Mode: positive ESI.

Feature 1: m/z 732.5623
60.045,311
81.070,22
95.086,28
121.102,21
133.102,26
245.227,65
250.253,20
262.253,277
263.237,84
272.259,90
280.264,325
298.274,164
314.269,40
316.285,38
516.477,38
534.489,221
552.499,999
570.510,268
C40H78NO10+; most likely C40H77NO10 as [M+H]+. No structure assigned. Elutes at 465 s.
Peaks:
60.045 C2H6NO+
245.227 C18H29+
262.253 C18H32N+
263.237 C18H31O+
272.259 C16H34NO2+
280.264 C18H34NO+
298.274 C18H36NO2+
314.269 C18H36NO3+
534.489 C34H64NO3+ (C6H14O7 lost)
552.499 C34H66NO4+ (C6H12O6 lost)
570.510 C34H68NO5+ (C6H10O5 lost)

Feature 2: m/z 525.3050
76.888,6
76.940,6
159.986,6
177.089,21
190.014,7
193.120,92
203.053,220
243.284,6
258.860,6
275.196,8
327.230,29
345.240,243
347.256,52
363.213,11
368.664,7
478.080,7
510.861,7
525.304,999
C26H46NaO9+; most likely C26H46O9 as [M+Na]+. No structure assigned. Elutes at 336 s.
Peaks:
177.089 C9H14NaO2+
193.120 C10H18NaO2+
203.053 C6H12NaO6+
327.230 C20H32NaO2+ (C6H14O7 lost)
345.240 C20H34NaO3+ (C6H12O6 lost)
347.256 C20H36NaO3+ (C6H10O6 lost)
525.304 precursor

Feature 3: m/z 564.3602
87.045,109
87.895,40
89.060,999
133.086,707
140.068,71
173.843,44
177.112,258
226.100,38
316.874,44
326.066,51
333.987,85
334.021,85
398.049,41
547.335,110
Best structure, with high confidence: dodecaethylene glycol, OCCOCCOCCOCCOCCOCCOCCOCCOCCOCCOCCOCCO (C24H50O13, [M+NH4]+). Elutes at 253 s.
Possible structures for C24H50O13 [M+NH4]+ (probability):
dodecaethylene glycol, OCCOCCOCCOCCOCCOCCOCCOCCOCCOCCOCCOCCO (0.95)
other (0.05)
Peaks:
87.045 C4H7O2+
89.060 C4H9O2+ (*CCOCCO)
133.086 C6H13O3+ (*CCOCCOCCO)
177.112 C8H17O4+ (*CCOCCOCCOCCO)
547.335 C24H51O13+ (NH3 lost)

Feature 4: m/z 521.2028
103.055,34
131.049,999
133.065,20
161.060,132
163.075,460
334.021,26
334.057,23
Ion formula C26H33O11+; adduct and structure open. Elutes at 231 s.
Peaks:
131.049 C9H7O+
161.060 C10H9O2+
163.075 C10H11O2+

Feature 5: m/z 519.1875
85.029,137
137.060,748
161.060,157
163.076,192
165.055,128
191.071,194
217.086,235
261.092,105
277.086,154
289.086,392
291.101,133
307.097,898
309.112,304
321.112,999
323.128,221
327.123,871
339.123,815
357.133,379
Ion formula C26H31O11+; adduct and structure open. Elutes at 305 s.
Peaks:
85.029 C4H5O2+
137.060 C8H9O2+
161.060 C10H9O2+
163.076 C10H11O2+
165.055 C9H9O3+
191.071 C11H11O3+
217.086 C13H13O3+
261.092 C18H13O2+
277.086 C18H13O3+
291.101 C19H15O3+
307.097 C19H15O4+
309.112 C19H17O4+
321.112 C20H17O4+ (C6H14O7 lost)
323.128 C20H19O4+ (C6H12O7 lost)
327.123 C19H19O5+ (C7H12O6 lost)
339.123 C20H19O5+ (C6H12O6 lost)
357.133 C20H21O6+ (C6H10O5 lost)

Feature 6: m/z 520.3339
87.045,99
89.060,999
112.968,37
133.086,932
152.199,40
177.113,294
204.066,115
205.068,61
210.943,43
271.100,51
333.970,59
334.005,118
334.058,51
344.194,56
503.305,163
C22H46O12, [M+NH4]+: undecaethylene glycol or an isomer (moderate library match). OCCOCCOCCOCCOCCOCCOCCOCCOCCOCCOCCO. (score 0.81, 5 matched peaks). Elutes at 247 s.
Peaks:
87.045 C4H7O2+
89.060 C4H9O2+
133.086 C6H13O3+
177.113 C8H17O4+

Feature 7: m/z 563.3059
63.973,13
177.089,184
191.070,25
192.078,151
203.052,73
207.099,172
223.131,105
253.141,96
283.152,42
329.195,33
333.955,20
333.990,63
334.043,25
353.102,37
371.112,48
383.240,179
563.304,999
Unknown. Elutes at 303 s.

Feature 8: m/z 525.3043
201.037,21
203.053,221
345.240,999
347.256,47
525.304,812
C26H46NaO9+; most likely C26H46O9 as [M+Na]+. No structure assigned. Elutes at 285 s.
Peaks:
203.053 C6H12NaO6+
345.240 C20H34NaO3+ (C6H12O6 lost)
347.256 C20H36NaO3+ (C6H10O6 lost)
525.304 precursor

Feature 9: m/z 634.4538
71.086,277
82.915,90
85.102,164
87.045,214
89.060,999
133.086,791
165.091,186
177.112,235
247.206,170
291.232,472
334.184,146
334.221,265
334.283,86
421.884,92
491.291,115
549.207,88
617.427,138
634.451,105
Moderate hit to Nonoxynol-9, CCCCCCCCCc1ccc(OCCOCCOCCOCCOCCOCCOCCOCCOCCO)cc1; C33H60O10 as [M+NH4]+. The formula is firmer than the structure. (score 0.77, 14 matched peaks). Elutes at 399 s.
Peaks:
71.086 C5H11+
85.102 C6H13+
87.045 C4H7O2+
89.060 C4H9O2+
133.086 C6H13O3+
165.091 C10H13O2+
177.112 C8H17O4+
247.206 C17H27O+
291.232 C19H31O2+
617.427 C33H61O10+ (NH3 lost)
634.451 precursor

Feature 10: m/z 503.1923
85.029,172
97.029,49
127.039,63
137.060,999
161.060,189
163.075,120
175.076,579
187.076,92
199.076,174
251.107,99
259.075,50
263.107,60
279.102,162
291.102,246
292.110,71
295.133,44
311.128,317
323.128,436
Ion formula C26H31O10+; adduct and structure open. Elutes at 284 s.
Peaks:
85.029 C4H5O2+
97.029 C5H5O2+
127.039 C6H7O3+
137.060 C8H9O2+
161.060 C10H9O2+
163.075 C10H11O2+
175.076 C11H11O2+
187.076 C12H11O2+
199.076 C13H11O2+
251.107 C17H15O2+
259.075 C18H11O2+
263.107 C18H15O2+
279.102 C18H15O3+
291.102 C19H15O3+
295.133 C19H19O3+
311.128 C19H19O4+ (C7H12O6 lost)
323.128 C20H19O4+ (C6H12O6 lost)

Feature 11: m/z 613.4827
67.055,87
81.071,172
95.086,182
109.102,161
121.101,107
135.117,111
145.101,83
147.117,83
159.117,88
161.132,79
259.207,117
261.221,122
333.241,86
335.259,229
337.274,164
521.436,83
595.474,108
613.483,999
C39H65O5+; most likely C39H64O5 as [M+H]+. No structure assigned. Elutes at 453 s.
Peaks:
67.055 C5H7+
81.071 C6H9+
95.086 C7H11+
109.102 C8H13+
121.101 C9H13+
135.117 C10H15+
145.101 C11H13+
147.117 C11H15+
159.117 C12H15+
161.132 C12H17+
259.207 C18H27O+
261.221 C18H29O+
335.259 C21H35O3+
337.274 C21H37O3+
521.436 C36H57O2+ (C3H8O3 lost)
595.474 C39H63O4+ (H2O lost)
613.483 precursor

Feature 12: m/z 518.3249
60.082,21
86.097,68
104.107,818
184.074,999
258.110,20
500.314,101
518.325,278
[M+H]+ of LPC 18:3, C26H48NO7P (rule-based lipid annotation). The chain is known only by its carbons and double bonds. Elutes at 456 s.
Peaks:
86.097 C5H12N+
104.107 C5H14NO+
184.074 C5H15NO4P+
500.314 C26H47NO6P+ (H2O lost)
518.325 precursor

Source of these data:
Sample origin: Nicotiana tabacum
Acquired on: Orbitrap Fusion
Material: flower
Setting: botanical garden, adult live plants
Title: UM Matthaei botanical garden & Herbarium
